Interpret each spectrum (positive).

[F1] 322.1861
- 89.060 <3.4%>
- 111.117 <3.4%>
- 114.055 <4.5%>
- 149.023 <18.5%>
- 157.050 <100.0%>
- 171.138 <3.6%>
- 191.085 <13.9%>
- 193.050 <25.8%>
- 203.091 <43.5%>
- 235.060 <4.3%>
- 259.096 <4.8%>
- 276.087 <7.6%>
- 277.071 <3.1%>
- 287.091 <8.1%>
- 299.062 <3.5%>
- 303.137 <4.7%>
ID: Likely formula C14H24O7 ([M+NH4]+, ion C14H28NO7+). Observed at 1462 s.
Assigned peaks: 203.091 = C9H15O5+; 157.050 = C7H9O4+; 149.023 = C8H5O3+

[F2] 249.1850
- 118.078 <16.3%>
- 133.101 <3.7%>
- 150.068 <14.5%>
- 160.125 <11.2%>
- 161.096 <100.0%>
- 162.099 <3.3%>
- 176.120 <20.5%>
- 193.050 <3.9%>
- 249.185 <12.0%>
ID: Composition C16H25O2+; not identified further. Observed at 1491 s.
Assigned peaks: 249.185 = precursor; 176.120 = C12H16O+•; 161.096 = C11H13O+ loss of C5H12O; 160.125 = C12H16+•; 150.068 = C9H10O2+•; 118.078 = C9H10+•

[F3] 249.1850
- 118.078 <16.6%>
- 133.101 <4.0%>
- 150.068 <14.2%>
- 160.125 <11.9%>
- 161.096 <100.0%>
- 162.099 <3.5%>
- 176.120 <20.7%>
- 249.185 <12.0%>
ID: Composition C16H25O2+; not identified further. Observed at 1460 s.
Assigned peaks: 249.185 = precursor; 176.120 = C12H16O+•; 161.096 = C11H13O+ loss of C5H12O; 160.125 = C12H16+•; 150.068 = C9H10O2+•; 118.078 = C9H10+•

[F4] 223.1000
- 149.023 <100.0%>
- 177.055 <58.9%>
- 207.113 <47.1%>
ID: No confident match or formula. Observed at 1494 s.

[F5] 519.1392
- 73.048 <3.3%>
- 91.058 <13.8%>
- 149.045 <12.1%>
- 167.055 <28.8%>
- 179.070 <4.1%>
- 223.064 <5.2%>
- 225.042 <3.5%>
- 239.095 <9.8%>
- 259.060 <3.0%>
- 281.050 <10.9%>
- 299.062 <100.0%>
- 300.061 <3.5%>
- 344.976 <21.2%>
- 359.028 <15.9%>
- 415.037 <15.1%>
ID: Not annotated. Observed at 1524 s.

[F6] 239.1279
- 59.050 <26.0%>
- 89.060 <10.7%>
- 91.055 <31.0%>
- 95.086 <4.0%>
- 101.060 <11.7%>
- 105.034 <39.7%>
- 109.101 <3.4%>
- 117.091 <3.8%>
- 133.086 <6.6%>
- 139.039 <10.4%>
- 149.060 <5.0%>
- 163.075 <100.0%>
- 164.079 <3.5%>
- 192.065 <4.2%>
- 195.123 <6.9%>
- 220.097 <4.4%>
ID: Likely formula C13H18O4 ([M+H]+, ion C13H19O4+). Likely class: Benzene and substituted derivatives. Observed at 1515 s.
Assigned peaks: 163.075 = C10H11O2+ loss of C3H8O2; 149.060 = C9H9O2+ loss of C4H10O2; 139.039 = C7H7O3+; 133.086 = C6H13O3+; 105.034 = C7H5O+; 101.060 = C5H9O2+; 91.055 = C7H7+; 89.060 = C4H9O2+; 59.050 = C3H7O+

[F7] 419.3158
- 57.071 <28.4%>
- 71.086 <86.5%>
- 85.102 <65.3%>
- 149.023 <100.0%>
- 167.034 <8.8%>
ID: Composition C26H43O4+; not identified further. Likely class: Benzene and substituted derivatives. Observed at 1462 s.
Assigned peaks: 167.034 = C8H7O4+; 149.023 = C8H5O3+; 85.102 = C6H13+; 71.086 = C5H11+; 57.071 = C4H9+

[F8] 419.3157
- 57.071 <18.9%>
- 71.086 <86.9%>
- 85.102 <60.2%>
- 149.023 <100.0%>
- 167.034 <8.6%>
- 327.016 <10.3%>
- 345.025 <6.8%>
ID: Composition C26H43O4+; not identified further. Likely class: Benzene and substituted derivatives. Observed at 1443 s.
Assigned peaks: 167.034 = C8H7O4+; 149.023 = C8H5O3+; 85.102 = C6H13+; 71.086 = C5H11+; 57.071 = C4H9+

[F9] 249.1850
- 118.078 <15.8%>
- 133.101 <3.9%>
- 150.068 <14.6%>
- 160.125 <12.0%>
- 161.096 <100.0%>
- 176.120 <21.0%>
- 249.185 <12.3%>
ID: Composition C16H25O2+; not identified further. Observed at 1444 s.
Assigned peaks: 249.185 = precursor; 176.120 = C12H16O+•; 161.096 = C11H13O+ loss of C5H12O; 160.125 = C12H16+•; 150.068 = C9H10O2+•; 118.078 = C9H10+•

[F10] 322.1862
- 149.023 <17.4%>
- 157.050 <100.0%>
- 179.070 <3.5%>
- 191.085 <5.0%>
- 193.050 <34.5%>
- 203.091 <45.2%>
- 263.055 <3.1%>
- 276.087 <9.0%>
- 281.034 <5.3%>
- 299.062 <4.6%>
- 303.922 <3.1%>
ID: Likely formula C14H24O7 ([M+NH4]+, ion C14H28NO7+). Observed at 1478 s.
Assigned peaks: 203.091 = C9H15O5+; 157.050 = C7H9O4+; 149.023 = C8H5O3+

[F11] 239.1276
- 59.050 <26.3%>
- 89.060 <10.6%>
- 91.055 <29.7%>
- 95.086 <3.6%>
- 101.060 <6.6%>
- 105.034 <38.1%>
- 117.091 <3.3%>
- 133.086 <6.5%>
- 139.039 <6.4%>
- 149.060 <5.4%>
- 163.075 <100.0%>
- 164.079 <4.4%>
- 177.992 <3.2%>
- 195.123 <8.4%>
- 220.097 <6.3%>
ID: Likely formula C13H18O4 ([M+H]+, ion C13H19O4+). Likely class: Benzene and substituted derivatives. Observed at 1432 s.
Assigned peaks: 163.075 = C10H11O2+ loss of C3H8O2; 149.060 = C9H9O2+ loss of C4H10O2; 139.039 = C7H7O3+; 133.086 = C6H13O3+; 105.034 = C7H5O+; 101.060 = C5H9O2+; 91.055 = C7H7+; 89.060 = C4H9O2+; 59.050 = C3H7O+

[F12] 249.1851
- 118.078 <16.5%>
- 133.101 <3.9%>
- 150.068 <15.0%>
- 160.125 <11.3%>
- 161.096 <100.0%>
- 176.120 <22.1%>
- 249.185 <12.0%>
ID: Composition C16H25O2+; not identified further. Observed at 1476 s.
Assigned peaks: 249.185 = precursor; 176.120 = C12H16O+•; 161.096 = C11H13O+ loss of C5H12O; 160.125 = C12H16+•; 150.068 = C9H10O2+•; 118.078 = C9H10+•

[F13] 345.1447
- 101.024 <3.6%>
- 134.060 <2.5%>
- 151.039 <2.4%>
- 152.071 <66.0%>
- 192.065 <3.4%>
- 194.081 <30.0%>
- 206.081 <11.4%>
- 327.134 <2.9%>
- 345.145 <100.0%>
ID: Composition C18H21N2O5+; not identified further. Observed at 1481 s.
Assigned peaks: 345.145 = precursor; 327.134 = C18H19N2O4+ loss of H2O; 206.081 = C11H12NO3+; 194.081 = C10H12NO3+; 192.065 = C10H10NO3+; 152.071 = C8H10NO2+; 101.024 = C4H5O3+

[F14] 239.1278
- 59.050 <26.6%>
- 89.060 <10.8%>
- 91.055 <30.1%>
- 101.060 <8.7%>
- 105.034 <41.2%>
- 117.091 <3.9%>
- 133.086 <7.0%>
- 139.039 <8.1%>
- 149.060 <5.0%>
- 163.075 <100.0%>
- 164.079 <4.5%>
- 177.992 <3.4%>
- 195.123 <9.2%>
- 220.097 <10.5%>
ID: Likely formula C13H18O4 ([M+H]+, ion C13H19O4+). Likely class: Benzene and substituted derivatives. Observed at 1465 s.
Assigned peaks: 163.075 = C10H11O2+ loss of C3H8O2; 149.060 = C9H9O2+ loss of C4H10O2; 139.039 = C7H7O3+; 133.086 = C6H13O3+; 105.034 = C7H5O+; 101.060 = C5H9O2+; 91.055 = C7H7+; 89.060 = C4H9O2+; 59.050 = C3H7O+

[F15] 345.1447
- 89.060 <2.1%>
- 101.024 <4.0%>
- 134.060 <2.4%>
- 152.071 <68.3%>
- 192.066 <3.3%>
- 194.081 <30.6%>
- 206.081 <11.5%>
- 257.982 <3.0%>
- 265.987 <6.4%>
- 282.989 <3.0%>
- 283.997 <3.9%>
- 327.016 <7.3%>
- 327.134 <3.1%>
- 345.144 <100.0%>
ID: Composition C18H21N2O5+; not identified further. Observed at 1449 s.
Assigned peaks: 345.144 = precursor; 327.134 = C18H19N2O4+ loss of H2O; 206.081 = C11H12NO3+; 194.081 = C10H12NO3+; 192.066 = C10H10NO3+; 152.071 = C8H10NO2+; 101.024 = C4H5O3+

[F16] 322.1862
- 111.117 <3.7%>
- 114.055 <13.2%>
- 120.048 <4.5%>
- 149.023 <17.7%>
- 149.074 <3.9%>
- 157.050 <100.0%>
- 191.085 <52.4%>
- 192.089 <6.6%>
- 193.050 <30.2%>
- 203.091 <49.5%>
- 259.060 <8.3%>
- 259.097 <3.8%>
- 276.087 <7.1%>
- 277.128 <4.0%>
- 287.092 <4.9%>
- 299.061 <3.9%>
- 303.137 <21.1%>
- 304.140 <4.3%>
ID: Likely formula C14H24O7 ([M+NH4]+, ion C14H28NO7+). Observed at 1446 s.
Assigned peaks: 277.128 = C12H21O7+ loss of C2H7N; 203.091 = C9H15O5+; 157.050 = C7H9O4+; 149.023 = C8H5O3+

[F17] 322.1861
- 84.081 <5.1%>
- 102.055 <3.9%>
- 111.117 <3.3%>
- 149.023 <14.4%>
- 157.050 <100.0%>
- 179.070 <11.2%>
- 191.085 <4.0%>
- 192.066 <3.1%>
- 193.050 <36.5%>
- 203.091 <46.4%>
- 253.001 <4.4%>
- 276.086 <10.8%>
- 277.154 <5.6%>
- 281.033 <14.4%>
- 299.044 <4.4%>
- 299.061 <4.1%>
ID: Likely formula C14H24O7 ([M+NH4]+, ion C14H28NO7+). Observed at 1494 s.
Assigned peaks: 203.091 = C9H15O5+; 157.050 = C7H9O4+; 149.023 = C8H5O3+

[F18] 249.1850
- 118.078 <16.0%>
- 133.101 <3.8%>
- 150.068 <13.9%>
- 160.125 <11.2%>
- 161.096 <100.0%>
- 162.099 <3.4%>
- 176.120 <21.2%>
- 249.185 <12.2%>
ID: Composition C16H25O2+; not identified further. Observed at 1507 s.
Assigned peaks: 249.185 = precursor; 176.120 = C12H16O+•; 161.096 = C11H13O+ loss of C5H12O; 160.125 = C12H16+•; 150.068 = C9H10O2+•; 118.078 = C9H10+•

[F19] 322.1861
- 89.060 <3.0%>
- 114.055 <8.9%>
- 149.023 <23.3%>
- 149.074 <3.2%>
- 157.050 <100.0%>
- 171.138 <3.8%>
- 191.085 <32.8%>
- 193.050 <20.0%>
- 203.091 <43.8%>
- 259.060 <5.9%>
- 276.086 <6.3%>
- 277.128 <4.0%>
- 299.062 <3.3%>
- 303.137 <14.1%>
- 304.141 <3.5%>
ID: Likely formula C14H24O7 ([M+NH4]+, ion C14H28NO7+). Observed at 1430 s.
Assigned peaks: 277.128 = C12H21O7+ loss of C2H7N; 203.091 = C9H15O5+; 157.050 = C7H9O4+; 149.023 = C8H5O3+

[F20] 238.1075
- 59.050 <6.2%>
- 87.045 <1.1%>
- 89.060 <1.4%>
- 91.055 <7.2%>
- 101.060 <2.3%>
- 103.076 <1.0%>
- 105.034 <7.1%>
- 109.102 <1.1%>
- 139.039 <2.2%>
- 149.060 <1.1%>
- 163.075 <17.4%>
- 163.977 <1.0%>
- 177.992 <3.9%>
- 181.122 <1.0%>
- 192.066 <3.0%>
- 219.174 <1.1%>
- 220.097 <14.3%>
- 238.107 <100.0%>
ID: Composition C12H16NO4+; not identified further. Observed at 1487 s.
Assigned peaks: 238.107 = precursor; 220.097 = C12H14NO3+ loss of H2O; 192.066 = C10H10NO3+ loss of C2H6O; 163.075 = C10H11O2+ loss of C2H5NO2; 149.060 = C9H9O2+ loss of C3H7NO2; 139.039 = C7H7O3+ loss of C5H9NO; 109.102 = C8H13+; 105.034 = C7H5O+; 103.076 = C5H11O2+; 101.060 = C5H9O2+; 91.055 = C7H7+; 89.060 = C4H9O2+; 87.045 = C4H7O2+; 59.050 = C3H7O+

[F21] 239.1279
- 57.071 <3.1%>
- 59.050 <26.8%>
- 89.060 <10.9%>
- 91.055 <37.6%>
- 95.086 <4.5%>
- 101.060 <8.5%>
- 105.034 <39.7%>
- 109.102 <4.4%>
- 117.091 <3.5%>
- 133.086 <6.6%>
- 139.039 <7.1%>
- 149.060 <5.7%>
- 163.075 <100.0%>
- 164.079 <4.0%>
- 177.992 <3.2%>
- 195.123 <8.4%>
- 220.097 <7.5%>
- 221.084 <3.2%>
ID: Likely formula C13H18O4 ([M+H]+, ion C13H19O4+). Likely class: Benzene and substituted derivatives. Observed at 1449 s.
Assigned peaks: 163.075 = C10H11O2+ loss of C3H8O2; 149.060 = C9H9O2+ loss of C4H10O2; 139.039 = C7H7O3+; 133.086 = C6H13O3+; 109.102 = C8H13+; 105.034 = C7H5O+; 101.060 = C5H9O2+; 95.086 = C7H11+; 91.055 = C7H7+; 89.060 = C4H9O2+; 59.050 = C3H7O+

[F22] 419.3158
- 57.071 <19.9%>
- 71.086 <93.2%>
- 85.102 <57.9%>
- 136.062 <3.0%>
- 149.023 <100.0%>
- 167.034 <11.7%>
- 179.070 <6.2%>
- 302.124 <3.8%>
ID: Composition C26H43O4+; not identified further. Likely class: Benzene and substituted derivatives. Observed at 1515 s.
Assigned peaks: 179.070 = C10H11O3+; 167.034 = C8H7O4+; 149.023 = C8H5O3+; 85.102 = C6H13+; 71.086 = C5H11+; 57.071 = C4H9+

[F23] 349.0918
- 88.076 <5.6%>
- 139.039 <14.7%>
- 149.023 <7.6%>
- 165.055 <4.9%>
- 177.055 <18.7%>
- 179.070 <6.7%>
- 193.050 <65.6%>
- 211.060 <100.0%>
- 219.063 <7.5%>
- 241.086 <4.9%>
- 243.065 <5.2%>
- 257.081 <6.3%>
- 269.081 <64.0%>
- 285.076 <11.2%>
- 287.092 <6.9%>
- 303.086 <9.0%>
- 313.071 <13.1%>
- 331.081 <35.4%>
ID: Likely formula C17H16O8 ([M+H]+, ion C17H17O8+). Observed at 1515 s.
Assigned peaks: 331.081 = C17H15O7+ loss of H2O; 313.071 = C17H13O6+ loss of 2 H2O; 303.086 = C16H15O6+ loss of CH2O2; 287.092 = C16H15O5+ loss of CH2O3; 285.076 = C16H13O5+ loss of CH2O2 + H2O; 269.081 = C16H13O4+ loss of CH4O4; 257.081 = C15H13O4+ loss of C2H4O4; 243.065 = C14H11O4+; 241.086 = C15H13O3+; 211.060 = C10H11O5+; 193.050 = C10H9O4+; 179.070 = C10H11O3+; 177.055 = C10H9O3+; 165.055 = C9H9O3+; 149.023 = C8H5O3+; 139.039 = C7H7O3+

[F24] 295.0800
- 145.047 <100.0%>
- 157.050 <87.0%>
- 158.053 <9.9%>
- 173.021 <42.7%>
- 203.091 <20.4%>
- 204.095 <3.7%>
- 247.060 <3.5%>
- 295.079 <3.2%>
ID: 2,3,4-trihydroxybutyl 2,4-dihydroxy-6-methylbenzoate, Cc1cc(O)cc(O)c1C(=O)OCC(O)C(O)CO or a close isomer (C12H16O7, [M+Na]+). Likely class: Benzene and substituted derivatives. Observed at 1444 s.
Candidates for C12H16O7 [M+Na]+, with the chance of each: 0.38 2,3,4-trihydroxybutyl 2,4-dihydroxy-6-methylbenzoate, Cc1cc(O)cc(O)c1C(=O)OCC(O)C(O)CO; 0.09 Roccellatol, Cc1cc(O)c(C(=O)OCC(O)C(O)CO)c(O)c1; 0.53 not listed
Assigned peaks: 295.079 = precursor; 203.091 = C9H15O5+ loss of C3HNaO2; 173.021 = C8H6NaO3+; 157.050 = C7H9O4+; 145.047 = C4H10NaO4+

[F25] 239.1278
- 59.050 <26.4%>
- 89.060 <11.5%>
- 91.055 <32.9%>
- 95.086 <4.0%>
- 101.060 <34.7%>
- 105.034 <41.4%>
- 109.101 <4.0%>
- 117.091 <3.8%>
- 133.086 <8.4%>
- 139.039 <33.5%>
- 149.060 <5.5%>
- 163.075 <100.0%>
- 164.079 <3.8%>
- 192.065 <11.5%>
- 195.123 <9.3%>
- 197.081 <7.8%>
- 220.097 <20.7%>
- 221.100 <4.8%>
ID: Likely formula C13H18O4 ([M+H]+, ion C13H19O4+). Observed at 1534 s.
Assigned peaks: 197.081 = C10H13O4+ loss of C3H6; 163.075 = C10H11O2+ loss of C3H8O2; 149.060 = C9H9O2+ loss of C4H10O2; 139.039 = C7H7O3+; 133.086 = C6H13O3+; 109.101 = C8H13+; 105.034 = C7H5O+; 101.060 = C5H9O2+; 95.086 = C7H11+; 91.055 = C7H7+; 89.060 = C4H9O2+; 59.050 = C3H7O+

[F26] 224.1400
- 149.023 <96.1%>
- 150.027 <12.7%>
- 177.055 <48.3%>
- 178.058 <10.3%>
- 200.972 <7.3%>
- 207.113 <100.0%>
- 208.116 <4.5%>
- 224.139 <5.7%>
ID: No confident match or formula. Observed at 1460 s.

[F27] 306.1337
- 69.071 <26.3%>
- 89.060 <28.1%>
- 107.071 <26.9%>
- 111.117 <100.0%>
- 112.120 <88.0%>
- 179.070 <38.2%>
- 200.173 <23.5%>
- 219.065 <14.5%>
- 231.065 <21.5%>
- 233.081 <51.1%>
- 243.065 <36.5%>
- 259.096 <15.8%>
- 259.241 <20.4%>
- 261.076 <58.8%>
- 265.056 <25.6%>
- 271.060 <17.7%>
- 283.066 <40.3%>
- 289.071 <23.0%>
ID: Likely formula C16H16O5 ([M+NH4]+, ion C16H20NO5+). Observed at 1524 s.
Assigned peaks: 261.076 = C14H13O5+ loss of C2H7N; 243.065 = C14H11O4+ loss of C2H9NO; 233.081 = C13H13O4+ loss of C3H7NO; 231.065 = C13H11O4+ loss of C3H9NO; 219.065 = C12H11O4+ loss of C4H9NO; 179.070 = C10H11O3+; 111.117 = C8H15+; 107.071 = C4H11O3+; 89.060 = C4H9O2+; 69.071 = C5H9+

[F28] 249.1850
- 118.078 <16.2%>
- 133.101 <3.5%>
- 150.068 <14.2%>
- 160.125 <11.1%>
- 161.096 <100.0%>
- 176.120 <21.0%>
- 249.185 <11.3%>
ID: Composition C16H25O2+; not identified further. Observed at 1522 s.
Assigned peaks: 249.185 = precursor; 176.120 = C12H16O+•; 161.096 = C11H13O+ loss of C5H12O; 160.125 = C12H16+•; 150.068 = C9H10O2+•; 118.078 = C9H10+•

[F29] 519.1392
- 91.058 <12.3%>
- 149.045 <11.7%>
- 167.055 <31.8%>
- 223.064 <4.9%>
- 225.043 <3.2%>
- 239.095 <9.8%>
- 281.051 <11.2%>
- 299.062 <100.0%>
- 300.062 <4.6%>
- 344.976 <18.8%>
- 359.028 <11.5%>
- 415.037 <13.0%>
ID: No confident match or formula. Observed at 1490 s.

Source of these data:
Species: Aspergillus nidulans
Mass spectrometer: Q Exactive
Study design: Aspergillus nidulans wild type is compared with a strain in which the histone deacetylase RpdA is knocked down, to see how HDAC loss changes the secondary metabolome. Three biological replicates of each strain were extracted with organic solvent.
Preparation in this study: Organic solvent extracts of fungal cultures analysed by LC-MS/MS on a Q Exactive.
Genotype: rpdA knockdown
Strain: FGSC A4
Extract: organic solvent extract
Project: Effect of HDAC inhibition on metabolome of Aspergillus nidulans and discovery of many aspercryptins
